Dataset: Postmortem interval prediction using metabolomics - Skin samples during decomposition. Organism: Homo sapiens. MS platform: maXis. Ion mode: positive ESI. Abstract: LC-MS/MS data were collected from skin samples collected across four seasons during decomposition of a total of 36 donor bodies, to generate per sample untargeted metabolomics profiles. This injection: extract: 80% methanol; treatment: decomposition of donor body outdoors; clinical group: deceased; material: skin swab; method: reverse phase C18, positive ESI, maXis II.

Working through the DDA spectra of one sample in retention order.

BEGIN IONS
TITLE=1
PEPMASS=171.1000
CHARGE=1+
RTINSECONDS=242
79.0535 2 C6H7+ loss of C3H8O3
81.0678 2
85.0646 3 C5H9O+ loss of C4H6O2
91.0527 4 C7H7+ loss of C2H8O3
93.0701 7 C7H9+ loss of C2H6O3
97.0286 2 C5H5O2+ loss of C4H10O
99.0457 16 C5H7O2+ loss of C4H8O
101.0214 10
102.0286 2
105.0381 2
105.0690 2 C8H9+ loss of CH6O3
107.0593 6
107.0813 7
108.0852 4
109.1059 2
111.0449 18 C6H7O2+ loss of C3H8O
111.0822 2 C7H11O+ loss of C2H4O2
115.0333 4
125.0534 3
125.0948 13 C8H13O+ loss of CH2O2
127.1151 3
135.0829 6
149.0878 2
153.0925 7 C9H13O2+ loss of H2O
171.1005 100 C9H15O3+ (precursor)
END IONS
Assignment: C9H15O3+; most likely C9H14O3 as [M+H]+. No structure assigned. Confidence 0.92.

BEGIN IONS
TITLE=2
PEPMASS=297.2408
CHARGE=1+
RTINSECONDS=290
81.0689 5 C6H9+
93.0666 6
95.0854 12 C7H11+
99.0852 4
107.0850 6 C8H11+
109.1017 5 C8H13+
110.1050 4
121.1024 7 C9H13+
137.0899 4
137.1320 4 C10H17+
177.1505 6 C9H21O3+
179.1419 6 C12H19O+
183.1459 4
189.1094 7
197.0288 4
219.1734 4 C15H23O+ loss of C3H10O2
227.1797 4 C17H23+ loss of CH10O3
243.1749 7
243.1977 5 C14H27O3+ loss of C4H6
261.2286 10
278.1891 5
278.2199 6
279.2309 100 C18H31O2+ loss of H2O
280.2137 5
280.2392 17
281.2504 4
295.1934 9
295.2280 5
END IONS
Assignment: Composition C18H33O3+; not identified further. Confidence 0.99.

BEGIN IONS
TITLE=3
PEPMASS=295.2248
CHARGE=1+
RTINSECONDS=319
97.0595 8
99.0686 9
99.0809 11 C6H11O+
105.0719 15
119.0880 9
121.1029 10 C9H13+
125.0963 8 C8H13O+
135.1178 14 C10H15+
139.0998 8
149.0943 9
151.1079 23
161.1227 13
163.1214 8
165.0901 10 C10H13O2+
165.1277 12 C11H17O+
179.1442 14 C12H19O+
189.1078 28
190.0838 7
241.1969 12 C18H25+ loss of 3 H2O
259.2032 14 C18H27O+ loss of 2 H2O
277.1696 14
277.2140 100 C18H29O2+ loss of H2O
278.2170 17
279.1959 9 C17H27O3+ loss of CH4
279.2258 10
293.1887 11
293.2213 18
295.2225 48
END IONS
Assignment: Composition C18H31O3+; not identified further. Confidence 0.90.

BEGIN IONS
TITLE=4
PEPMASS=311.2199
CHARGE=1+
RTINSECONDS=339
95.0516 3
97.1004 3
105.0341 4 C7H5O+
105.0694 3
109.1015 4 C8H13+
125.0972 7 C8H13O+
127.1099 2
133.0885 2
175.1469 3
183.1438 5
189.0683 3
193.1578 3
195.1357 4
211.1372 10
239.1426 2
247.2011 7
253.1334 2
275.2218 3
276.1973 3
277.2071 3
279.2339 3
289.1714 3
292.1973 4
293.2106 100 C18H29O3+ loss of H2O
294.2168 18
295.2040 5
295.2302 4
311.2170 12
END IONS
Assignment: Composition C18H31O4+; not identified further. Confidence 0.94.

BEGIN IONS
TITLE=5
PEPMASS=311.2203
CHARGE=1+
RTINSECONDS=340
97.0996 3
99.0445 3
99.0802 4 C6H11O+
111.1151 2
149.0599 2
163.1566 3
165.0964 3
165.1141 4 C7H17O4+
173.1286 3
193.1149 5
211.1126 5
211.1377 10
212.0799 3
215.1442 2
247.2060 3
249.2233 3
253.1350 3
265.2047 2
275.1706 5
275.2033 12 C18H27O2+ loss of 2 H2O
293.2111 100 C18H29O3+ loss of H2O
293.2811 3
294.1588 3
294.2132 11
295.1715 3
295.2280 7
295.3024 2
309.2080 6
END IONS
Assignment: C18H31O4+; most likely C18H30O4 as [M+H]+. No structure assigned. Confidence 0.96.

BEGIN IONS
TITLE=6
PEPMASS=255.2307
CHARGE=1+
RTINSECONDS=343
85.1009 7 C6H13+
95.0886 17
97.0611 7
97.1045 10
107.0792 7
109.1019 7 C8H13+
111.0811 9 C7H11O+
121.1051 17
125.0973 7 C8H13O+
135.1158 16 C10H15+
139.1100 12
149.1339 10
150.1262 6
153.1233 21
157.1577 7 C10H21O+ loss of C6H10O
163.1447 17
167.1373 11
177.1617 9
181.1607 11 C12H21O+ loss of C4H10O
185.1530 17 C11H21O2+ loss of C5H10
186.1583 7
199.1687 8 C12H23O2+ loss of C4H8
219.2103 60 C16H27+ loss of 2 H2O
220.2048 11
237.1488 6
237.2195 100 C16H29O+ loss of H2O
238.2218 17
255.2292 44 C16H31O2+ (precursor)
END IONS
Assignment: Composition C16H31O2+; not identified further. Confidence 1.00.

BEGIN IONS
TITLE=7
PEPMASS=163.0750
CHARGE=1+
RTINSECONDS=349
105.0337 17 C7H5O+ loss of C3H6O
106.0389 4
163.0740 100 C10H11O2+ (precursor)
END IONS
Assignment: Composition C10H11O2+; not identified further. Confidence 1.00.
Chance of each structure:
Allyl benzoate, C=CCOC(=O)c1ccccc1 as [M+H]+ 0.38
Benzoylacetone, CC(=O)CC(=O)c1ccccc1 as [M+H]+ 0.11
3-hydroxypropyl benzoate, O=C(OCCCO)c1ccccc1 as [M+H-H2O]+ 0.06
other 0.45

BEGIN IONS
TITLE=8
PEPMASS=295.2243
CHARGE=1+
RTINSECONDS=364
93.0703 10 C7H9+
95.0859 9 C7H11+
97.0994 4 C7H13+
99.0804 11 C6H11O+
119.0744 4
125.1011 5
135.1171 7 C10H15+
147.1182 4
149.1273 6
151.1127 9 C10H15O+
161.1209 6
161.1329 7 C12H17+
177.1262 7 C12H17O+
179.0894 5
179.1416 50 C12H19O+
180.1476 7
189.1129 8
195.1365 7 C12H19O2+
196.1457 4
221.1525 5 C14H21O2+ loss of C4H10O
241.1911 5
259.1930 4
277.1615 9
277.2143 100 C18H29O2+ loss of H2O
278.2177 16
279.2213 5
293.2169 5
295.2260 30 C18H31O3+ (precursor)
END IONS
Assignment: C18H31O3+; most likely C18H30O3 as [M+H]+. No structure assigned. Confidence 0.91.

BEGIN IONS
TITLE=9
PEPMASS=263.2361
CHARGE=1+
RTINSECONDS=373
95.0623 6
95.0869 7 C7H11+
99.0824 3
108.0433 3
109.1009 2 C8H13+
119.0834 5
121.1015 3 C9H13+
123.1139 3
133.0996 3 C10H13+
135.1148 5
138.1455 3
141.1240 4
149.1302 3
150.0987 2
161.1302 6
163.0759 3
163.1346 3
165.1254 2
175.1416 2
179.1481 3
179.1711 4
179.1891 3
189.1697 4
193.0853 2
245.2244 39 C18H29+ loss of H2O
246.2220 5
261.1105 4
263.2348 100 C18H31O+ (precursor)
END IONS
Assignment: Composition C18H31O+; not identified further. Confidence 0.97.

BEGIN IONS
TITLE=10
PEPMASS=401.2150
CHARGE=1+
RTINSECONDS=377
123.0082 20
133.0826 4
141.0165 26
148.0426 5
151.0058 5
158.9877 4
159.0280 46 C6H7O5+
163.0764 6 C10H11O2+
169.0121 45 C7H5O5+
183.1756 4 C12H23O+
187.0205 77
188.0196 12
197.0071 6 C8H5O6+
215.0173 76 C8H7O7+
216.0207 10
225.0690 14
243.0887 9 C11H15O6+
271.0174 5
271.0819 100 C12H15O7+
272.0584 5
272.0844 14
289.0852 5
299.1492 25 C15H23O6+
300.1469 11
323.2654 5
327.1481 5
399.2778 26
401.2158 5 C20H33O8+ (precursor)
END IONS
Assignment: C20H33O8+; most likely C20H32O8 as [M+H]+. No structure assigned. Likely class: Carboxylic acids and derivatives. Confidence 0.96.

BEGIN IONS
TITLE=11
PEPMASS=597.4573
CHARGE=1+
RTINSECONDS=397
89.0587 11 C4H9O2+
99.1176 4 C7H15+
113.1358 3
117.0906 4 C6H13O2+
133.0857 43 C6H13O3+
134.0903 4
161.1150 4
177.1124 34 C8H17O4+
183.2080 8
221.1366 7 C10H21O5+
239.1538 4
265.1539 3
271.2612 17 C17H35O2+
272.2649 3
283.1705 5 C19H23O2+
299.2559 3 C18H35O3+
309.1896 4 C14H29O7+
311.2569 3 C19H35O3+
315.2887 17 C19H39O3+
316.2880 4
327.2010 9 C14H31O8+
353.2210 4 C16H33O8+
371.2361 4
415.2521 17 C18H39O10+
416.2426 4
421.3564 3 C23H49O6+
465.3672 3
597.4548 100 C31H65O10+ (precursor)
END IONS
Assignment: C31H65O10+; most likely C31H64O10 as [M+H]+. No structure assigned. Likely class: Organooxygen compounds. Confidence 0.92.
Chance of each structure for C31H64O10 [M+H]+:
CCCCCCCCCCCCCOCCOCCOCCOCCOCCOCCOCCOCCOCCO 0.16
CC(C)CCCCCCCCCCOCCOCCOCCOCCOCCOCCOCCOCCOCCO 0.05
other 0.79

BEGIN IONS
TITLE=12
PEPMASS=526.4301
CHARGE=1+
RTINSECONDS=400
89.0591 14
97.0997 3
113.1288 3
127.1459 2
133.0851 16
141.1625 4 C10H21+
177.1101 20
183.2079 2
195.1151 2
221.1335 4
239.1430 4
245.1317 3
265.1674 2
267.1720 3
271.2584 7
283.1787 3
327.1312 4
327.2001 18 C14H31O8+
328.2096 4
465.3688 3
489.3318 2
509.4009 83 C27H57O8+ loss of NH3
510.4038 28
511.4033 4
520.2435 2
524.3091 2
524.3852 2
526.4327 100 C27H60NO8+ (precursor)
END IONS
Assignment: Composition C27H60NO8+; not identified further. Confidence 0.98.

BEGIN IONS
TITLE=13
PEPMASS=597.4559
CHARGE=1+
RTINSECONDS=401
89.0606 13 C4H9O2+
90.0615 3
117.0904 7 C6H13O2+
133.0859 42 C6H13O3+
134.0903 5
177.0765 3 C7H13O5+
177.1118 40 C8H17O4+
183.2113 8 C13H27+
184.2143 4
221.1392 16 C10H21O5+
227.2388 6 C15H31O+
239.1500 4 C10H23O6+
265.1561 5 C19H21O+
266.1616 3
271.2655 17 C17H35O2+
283.1734 8 C12H27O7+
299.2574 10 C18H35O3+
309.1949 5
315.2546 3 C18H35O4+
315.2914 15 C19H39O3+
327.1963 5
353.2156 4 C16H33O8+
371.2278 5 C16H35O9+
415.2548 34 C18H39O10+
416.2554 5
509.3928 4
553.4273 3 C29H61O9+ loss of C2H4O
597.4567 100 C31H65O10+ (precursor)
END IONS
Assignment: C31H65O10+; most likely C31H64O10 as [M+H]+. No structure assigned. Likely class: Organooxygen compounds. Confidence 0.94.
Chance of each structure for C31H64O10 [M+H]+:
CCCCCCCCCCCCCOCCOCCOCCOCCOCCOCCOCCOCCOCCO 0.16
CC(C)CCCCCCCCCCOCCOCCOCCOCCOCCOCCOCCOCCOCCO 0.05
other 0.79

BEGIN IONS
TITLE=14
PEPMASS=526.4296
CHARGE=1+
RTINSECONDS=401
89.0613 2
113.1333 3 C8H17+
117.0910 2
133.0850 11
171.0842 2
177.1060 8
179.1145 2
198.1019 2
221.1379 7
227.1296 2
231.1284 2
246.2546 2
265.1611 3
271.2651 5 C17H35O2+
279.2150 2
315.2751 4
327.1506 2
327.1983 11 C14H31O8+
328.2036 2
507.3650 3
509.3058 3
509.4068 65 C27H57O8+ loss of NH3
510.2816 2
510.4122 18
511.4128 4
523.4176 3
524.3859 2
526.4293 100 C27H60NO8+ (precursor)
END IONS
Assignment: C27H60NO8+; most likely C27H56O8 as [M+NH4]+. No structure assigned. Likely class: Organooxygen compounds. Confidence 0.93.
Chance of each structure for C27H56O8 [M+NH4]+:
CC(C)CCCCCCCCCCOCCOCCOCCOCCOCCOCCOCCO 0.16
CCCCCCCCCCCCCOCCOCCOCCOCCOCCOCCOCCO 0.13
other 0.71

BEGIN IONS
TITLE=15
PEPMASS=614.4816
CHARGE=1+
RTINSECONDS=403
89.0613 2 C4H9O2+
99.1185 2 C7H15+
125.1318 2 C9H17+
133.0860 15 C6H13O3+
177.0671 2
177.1113 9 C8H17O4+
183.2140 2
221.1354 4
265.1637 2 C12H25O6+
271.2561 2
283.1725 2
311.2235 3 C18H31O4+
311.2583 7 C19H35O3+
312.2449 2
315.2863 5 C19H39O3+
325.1162 2
325.1991 38 C18H29O5+
326.1657 2
326.2057 8
327.1780 2
327.2018 4 C14H31O8+
415.2568 3 C18H39O10+
553.4210 3
597.4578 16 C31H65O10+ loss of NH3
598.4492 6 C30H64NO10+ loss of CH4
611.4114 2
612.4772 3
614.4854 100 C31H68NO10+ (precursor)
END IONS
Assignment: C31H68NO10+; most likely C31H64O10 as [M+NH4]+. No structure assigned. Likely class: Organooxygen compounds. Confidence 0.92.

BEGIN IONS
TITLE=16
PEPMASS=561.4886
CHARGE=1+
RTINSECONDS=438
95.0880 8
97.1017 15 C7H13+
109.1023 7 C8H13+
111.1157 10 C8H15+
125.1315 16 C9H17+
139.1514 10
147.1163 7 C11H15+
153.1649 10 C11H21+
161.1316 7 C12H17+
171.1299 11
175.1460 9
179.1390 13
185.1516 8 C11H21O2+
189.1626 8 C14H21+
193.1586 18 C13H21O+
197.1563 12
207.1702 8
211.1649 8
225.1790 7
245.2243 32 C18H29+
263.2354 100 C18H31O+
264.2394 15
281.2459 32 C18H33O2+
282.2488 14
543.4720 20 C36H63O3+ loss of H2O
559.3717 18
559.4319 9
561.4888 45 C36H65O4+ (precursor)
END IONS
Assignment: Composition C36H65O4+; not identified further. Likely class: Fatty Acyls. Confidence 1.00.

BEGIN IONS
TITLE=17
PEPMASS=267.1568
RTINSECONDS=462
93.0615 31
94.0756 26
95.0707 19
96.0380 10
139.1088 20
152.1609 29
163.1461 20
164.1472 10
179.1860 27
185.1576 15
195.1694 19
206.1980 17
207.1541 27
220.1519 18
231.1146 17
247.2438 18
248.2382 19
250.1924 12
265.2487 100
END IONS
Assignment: Unknown.

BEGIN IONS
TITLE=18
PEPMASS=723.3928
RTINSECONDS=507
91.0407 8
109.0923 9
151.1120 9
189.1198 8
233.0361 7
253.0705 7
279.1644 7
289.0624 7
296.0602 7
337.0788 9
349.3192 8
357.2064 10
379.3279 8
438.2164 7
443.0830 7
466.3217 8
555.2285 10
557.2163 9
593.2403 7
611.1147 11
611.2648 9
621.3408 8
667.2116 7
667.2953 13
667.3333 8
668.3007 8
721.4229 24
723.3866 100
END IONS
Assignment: Unassigned.

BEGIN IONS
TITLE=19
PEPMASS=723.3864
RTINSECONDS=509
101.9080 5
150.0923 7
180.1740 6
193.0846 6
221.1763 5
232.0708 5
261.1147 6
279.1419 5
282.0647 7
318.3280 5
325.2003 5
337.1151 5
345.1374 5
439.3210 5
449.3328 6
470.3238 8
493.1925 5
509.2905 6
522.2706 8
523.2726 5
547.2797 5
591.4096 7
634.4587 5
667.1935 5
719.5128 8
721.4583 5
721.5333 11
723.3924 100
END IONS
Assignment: Unknown.

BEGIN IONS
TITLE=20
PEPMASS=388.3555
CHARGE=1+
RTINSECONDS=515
95.0854 3 C7H11+
105.0486 1
105.0725 11
122.0970 24 C8H12N+
130.0496 3
135.1097 2
148.0552 3
159.1129 2
163.9355 1
197.8056 3
205.1961 3 C15H25+
284.2936 4 C18H38NO+
296.2688 4
311.8228 1
333.1996 2
372.3401 2
386.2578 2
386.3384 2
388.3537 100 C26H46NO+ (precursor)
END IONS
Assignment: C26H46NO+; most likely C26H45NO as [M+H]+. No structure assigned. Confidence 0.95.
Chance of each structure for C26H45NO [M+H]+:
N-(2-phenylethyl)octadecanamide, CCCCCCCCCCCCCCCCCC(=O)NCCc1ccccc1 (in silico) 0.10
other 0.90
